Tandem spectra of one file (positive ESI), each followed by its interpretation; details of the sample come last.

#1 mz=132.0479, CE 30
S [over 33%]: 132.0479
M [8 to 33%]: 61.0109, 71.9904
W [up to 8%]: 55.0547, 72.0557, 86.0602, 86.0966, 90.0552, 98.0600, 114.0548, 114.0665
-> The ion is C5H10NOS+. Likely class: Isothiocyanates. Possibly formed in the source. Retention time: 460 s.
Annotated peaks: 55.0547 C4H7+ loss of CH3NOS; 61.0109 C2H5S+ loss of C3H5NO; 71.9904 C2H2NS+ loss of C3H8O; 86.0602 C4H8NO+ loss of CH2S; 132.0479 C5H10NOS+ precursor

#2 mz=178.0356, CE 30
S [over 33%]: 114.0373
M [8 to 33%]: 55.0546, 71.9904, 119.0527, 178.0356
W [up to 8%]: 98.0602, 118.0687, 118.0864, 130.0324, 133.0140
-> Level 2: sulforaphane | C6H11NOS2 | [M+H]+ | CS(=O)CCCCN=C=S. Belongs to Organosulfur compounds > Sulfoxides. Retention time: 460 s.
Annotated peaks: 55.0546 C4H7+; 71.9904 C2H2NS+; 114.0373 C5H8NS+ loss of CH4OS; 118.0687 C5H12NS+ loss of COS; 119.0527 C5H11OS+ loss of CHNS; 178.0356 C6H12NOS2+ precursor

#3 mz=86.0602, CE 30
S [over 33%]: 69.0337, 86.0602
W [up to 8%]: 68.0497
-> The ion is C4H8NO+. Retention time: 460 s.
Annotated peaks: 68.0497 C4H6N+ loss of H2O; 69.0337 C4H5O+ loss of NH3; 86.0602 C4H8NO+ precursor

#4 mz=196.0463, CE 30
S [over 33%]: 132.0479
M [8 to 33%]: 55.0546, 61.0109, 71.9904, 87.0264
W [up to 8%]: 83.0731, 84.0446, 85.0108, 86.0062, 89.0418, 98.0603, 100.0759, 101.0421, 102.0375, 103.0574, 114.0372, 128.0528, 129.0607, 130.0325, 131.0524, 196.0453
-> The ion is C6H14NO2S2+. Retention time: 461 s.
Annotated peaks: 55.0546 C4H7+; 61.0109 C2H5S+; 71.9904 C2H2NS+; 85.0108 C4H5S+; 87.0264 C4H7S+; 89.0418 C4H9S+; 102.0375 C4H8NS+ loss of C2H6O2S; 103.0574 C5H11S+ loss of CH3NO2S; 114.0372 C5H8NS+ loss of CH6O2S; 128.0528 C6H10NS+ loss of H4O2S; 130.0325 C5H8NOS+ loss of CH6OS; 132.0479 C5H10NOS+ loss of CH4OS; 196.0453 C6H14NO2S2+ precursor

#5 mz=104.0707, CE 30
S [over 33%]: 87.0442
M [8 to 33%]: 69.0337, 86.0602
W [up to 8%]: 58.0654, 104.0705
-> The ion is C4H10NO2+. Possibly formed in the source. Retention time: 461 s.
Annotated peaks: 58.0654 C3H8N+ loss of CH2O2; 69.0337 C4H5O+ loss of H2O + NH3; 86.0602 C4H8NO+ loss of H2O; 87.0442 C4H7O2+ loss of NH3; 104.0705 C4H10NO2+ precursor

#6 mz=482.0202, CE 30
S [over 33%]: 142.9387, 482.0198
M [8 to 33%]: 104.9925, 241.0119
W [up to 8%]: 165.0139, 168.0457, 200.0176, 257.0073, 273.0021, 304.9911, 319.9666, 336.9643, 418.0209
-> Not annotated. Retention time: 461 s.

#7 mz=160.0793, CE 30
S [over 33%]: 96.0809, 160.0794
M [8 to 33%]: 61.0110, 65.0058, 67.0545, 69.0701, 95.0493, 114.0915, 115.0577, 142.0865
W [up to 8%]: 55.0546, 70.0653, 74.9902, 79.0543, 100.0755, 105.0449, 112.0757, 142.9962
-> The ion is C7H14NOS+. Retention time: 463 s.
Annotated peaks: 55.0546 C4H7+; 61.0110 C2H5S+ loss of C5H9NO; 65.0058 CH5OS+ loss of C6H9N; 67.0545 C5H7+ loss of C2H7NOS; 69.0701 C5H9+ loss of C2H5NOS; 70.0653 C4H8N+ loss of C3H6OS; 79.0543 C6H7+ loss of CH7NOS; 95.0493 C6H7O+ loss of CH7NS; 96.0809 C6H10N+ loss of CH4OS; 114.0915 C6H12NO+ loss of CH2S; 115.0577 C6H11S+ loss of CH3NO; 160.0794 C7H14NOS+ precursor

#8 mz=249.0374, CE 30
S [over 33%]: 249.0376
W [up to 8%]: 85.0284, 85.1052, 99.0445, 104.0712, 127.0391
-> C7H14KO7+; most likely C7H14O7 as [M+K]+. No structure assigned. This ion alone may not settle the call. Retention time: 463 s.
Annotated peaks: 85.0284 C4H5O2+; 99.0445 C5H7O2+; 127.0391 C6H7O3+; 249.0376 C7H14KO7+ precursor

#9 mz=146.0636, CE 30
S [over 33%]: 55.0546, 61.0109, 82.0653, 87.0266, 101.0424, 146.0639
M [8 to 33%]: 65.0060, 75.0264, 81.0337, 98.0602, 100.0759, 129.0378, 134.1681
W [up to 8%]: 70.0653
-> The ion is C6H12NOS+. Likely class: Sulfoxides. Retention time: 463 s.
Annotated peaks: 55.0546 C4H7+ loss of C2H5NOS; 61.0109 C2H5S+ loss of C4H7NO; 65.0060 CH5OS+ loss of C5H7N; 70.0653 C4H8N+ loss of C2H4OS; 75.0264 C3H7S+ loss of C3H5NO; 81.0337 C5H5O+ loss of CH7NS; 82.0653 C5H8N+ loss of CH4OS; 87.0266 C4H7S+ loss of C2H5NO; 98.0602 C5H8NO+ loss of CH4S; 100.0759 C5H10NO+ loss of CH2S; 101.0424 C5H9S+ loss of CH3NO; 129.0378 C6H9OS+ loss of NH3; 146.0639 C6H12NOS+ precursor

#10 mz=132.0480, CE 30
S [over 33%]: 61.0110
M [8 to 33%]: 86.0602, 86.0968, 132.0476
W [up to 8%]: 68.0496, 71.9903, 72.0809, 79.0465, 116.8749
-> The ion is C5H10NOS+. Possibly formed in the source. Retention time: 463 s.
Annotated peaks: 61.0110 C2H5S+ loss of C3H5NO; 68.0496 C4H6N+ loss of CH4OS; 71.9903 C2H2NS+ loss of C3H8O; 72.0809 C4H10N+ loss of COS; 86.0602 C4H8NO+ loss of CH2S; 132.0476 C5H10NOS+ precursor

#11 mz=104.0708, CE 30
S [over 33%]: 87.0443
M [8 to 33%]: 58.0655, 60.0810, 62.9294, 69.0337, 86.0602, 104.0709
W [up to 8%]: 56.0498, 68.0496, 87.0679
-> The ion is C4H10NO2+. Possibly formed in the source. Retention time: 464 s.
Annotated peaks: 56.0498 C3H6N+ loss of CH4O2; 58.0655 C3H8N+ loss of CH2O2; 60.0810 C3H10N+ loss of CO2; 69.0337 C4H5O+ loss of H2O + NH3; 86.0602 C4H8NO+ loss of H2O; 87.0443 C4H7O2+ loss of NH3; 104.0709 C4H10NO2+ precursor

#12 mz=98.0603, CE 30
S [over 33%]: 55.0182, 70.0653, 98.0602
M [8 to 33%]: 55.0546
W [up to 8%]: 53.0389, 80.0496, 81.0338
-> The ion is C5H8NO+. Possibly formed in the source. Retention time: 464 s.
Annotated peaks: 53.0389 C4H5+ loss of CH3NO; 55.0182 C3H3O+ loss of C2H5N; 55.0546 C4H7+ loss of HNCO; 70.0653 C4H8N+ loss of CO; 81.0338 C5H5O+ loss of NH3; 98.0602 C5H8NO+ precursor

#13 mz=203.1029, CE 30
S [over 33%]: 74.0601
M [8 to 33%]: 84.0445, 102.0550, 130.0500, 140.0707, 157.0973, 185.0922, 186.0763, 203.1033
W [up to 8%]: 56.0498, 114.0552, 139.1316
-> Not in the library, but it fragments like Glutamylglycine (NC(CCC(=O)NCC(=O)O)C(=O)O) offset by -1.9793 = +CH2 -O. Ion C8H15N2O4+, neutral C8H14N2O4. Treat the relationship as a lead only. Retention time: 466 s.
Annotated peaks: 56.0498 C3H6N+; 74.0601 C3H8NO+; 84.0445 C4H6NO+; 102.0550 C4H8NO2+; 114.0552 C5H8NO2+ loss of C3H7NO2; 130.0500 C5H8NO3+ loss of C3H7NO; 140.0707 C7H10NO2+ loss of CH5NO2; 157.0973 C7H13N2O2+ loss of CH2O2; 186.0763 C8H12NO4+ loss of NH3; 203.1033 C8H15N2O4+ precursor

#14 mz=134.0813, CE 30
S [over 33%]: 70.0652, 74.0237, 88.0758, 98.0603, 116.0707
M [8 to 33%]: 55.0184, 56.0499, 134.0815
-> C5H12NO3+; most likely C5H11NO3 as [M+H]+. No structure assigned. Retention time: 466 s.
Annotated peaks: 55.0184 C3H3O+ loss of C2H9NO2; 56.0499 C3H6N+ loss of C2H6O3; 70.0652 C4H8N+ loss of CH2O2 + H2O; 74.0237 C2H4NO2+ loss of C3H8O; 88.0758 C4H10NO+ loss of CH2O2; 98.0603 C5H8NO+ loss of 2 H2O; 116.0707 C5H10NO2+ loss of H2O; 134.0815 C5H12NO3+ precursor
Possible structures for C5H11NO3 [M+H]+ (probability): 2-amino-4-hydroxypentanoic acid, CC(O)CC(N)C(=O)O (48%); CCC(O)C(N)C(=O)O (5%); none of these (47%)

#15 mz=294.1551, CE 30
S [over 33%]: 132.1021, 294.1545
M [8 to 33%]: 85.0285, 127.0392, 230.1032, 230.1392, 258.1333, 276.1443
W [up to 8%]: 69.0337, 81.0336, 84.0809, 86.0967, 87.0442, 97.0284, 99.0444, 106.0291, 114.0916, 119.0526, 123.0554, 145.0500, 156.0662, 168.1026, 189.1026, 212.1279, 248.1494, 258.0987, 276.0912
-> C12H24NO7+; most likely C12H23NO7 as [M+H]+. No structure assigned. Retention time: 466 s.
Annotated peaks: 69.0337 C4H5O+; 85.0285 C4H5O2+; 86.0967 C5H12N+; 97.0284 C5H5O2+; 106.0291 C6H4NO+; 114.0916 C6H12NO+; 127.0392 C6H7O3+; 132.1021 C6H14NO2+; 145.0500 C6H9O4+; 212.1279 C11H18NO3+ loss of CH6O4; 230.1032 C10H16NO5+ loss of C2H8O2; 230.1392 C11H20NO4+ loss of CH2O2 + H2O; 258.1333 C12H20NO5+ loss of 2 H2O; 276.1443 C12H22NO6+ loss of H2O; 294.1545 C12H24NO7+ precursor

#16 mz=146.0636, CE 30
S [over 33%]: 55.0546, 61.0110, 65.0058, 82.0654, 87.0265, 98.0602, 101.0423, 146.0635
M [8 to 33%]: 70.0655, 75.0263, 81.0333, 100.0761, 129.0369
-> The ion is C6H12NOS+. Likely class: Sulfoxides. Retention time: 466 s.
Annotated peaks: 55.0546 C4H7+ loss of C2H5NOS; 61.0110 C2H5S+ loss of C4H7NO; 65.0058 CH5OS+ loss of C5H7N; 70.0655 C4H8N+ loss of C2H4OS; 75.0263 C3H7S+ loss of C3H5NO; 81.0333 C5H5O+ loss of CH7NS; 82.0654 C5H8N+ loss of CH4OS; 87.0265 C4H7S+ loss of C2H5NO; 98.0602 C5H8NO+ loss of CH4S; 100.0761 C5H10NO+ loss of CH2S; 101.0423 C5H9S+ loss of CH3NO; 129.0369 C6H9OS+ loss of NH3; 146.0635 C6H12NOS+ precursor

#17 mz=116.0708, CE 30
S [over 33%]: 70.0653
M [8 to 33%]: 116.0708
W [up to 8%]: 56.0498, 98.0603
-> The ion is C5H10NO2+. Likely class: Carboxylic acids and derivatives. Possibly formed in the source. Retention time: 467 s.
Annotated peaks: 70.0653 C4H8N+ loss of CH2O2; 98.0603 C5H8NO+ loss of H2O; 116.0708 C5H10NO2+ precursor

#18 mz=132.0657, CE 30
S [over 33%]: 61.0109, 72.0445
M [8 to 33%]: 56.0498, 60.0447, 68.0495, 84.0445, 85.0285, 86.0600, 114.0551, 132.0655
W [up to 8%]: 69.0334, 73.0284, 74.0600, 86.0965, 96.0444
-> The ion is C5H10NO3+. Likely class: Organooxygen compounds. Retention time: 467 s.
Annotated peaks: 56.0498 C3H6N+ loss of C2H4O3; 60.0447 C2H6NO+ loss of C3H4O2; 68.0495 C4H6N+ loss of CH2O2 + H2O; 72.0445 C3H6NO+ loss of C2H4O2; 73.0284 C3H5O2+ loss of C2H5NO; 84.0445 C4H6NO+ loss of CH4O2; 85.0285 C4H5O2+ loss of CH5NO; 86.0600 C4H8NO+ loss of CH2O2; 114.0551 C5H8NO2+ loss of H2O; 132.0655 C5H10NO3+ precursor
Possible structures for C5H11NO4 [M+H-H2O]+ (probability): 3-amino-5-(hydroxymethyl)oxolane-2,4-diol, NC1C(O)OC(CO)C1O (24%); 3-amino-2,4,5-trihydroxypentanal, NC(C(O)C=O)C(O)CO (12%); 2-amino-3,4,5-trihydroxypentanal, NC(C=O)C(O)C(O)CO (5%); 4-amino-4-deoxy-arabinopyranose, NC1COC(O)C(O)C1O (5%); 5-(aminomethyl)oxolane-2,3,4-triol, NCC1OC(O)C(O)C1O (3%); none of these (51%)

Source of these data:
Organism: Arabidopsis thaliana
Instrument: Thermo Q Exactive HF hybrid Orbitrap
Sample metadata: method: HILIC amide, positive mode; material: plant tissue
Project: Arabidopsis Nit1 knockout metabolomics
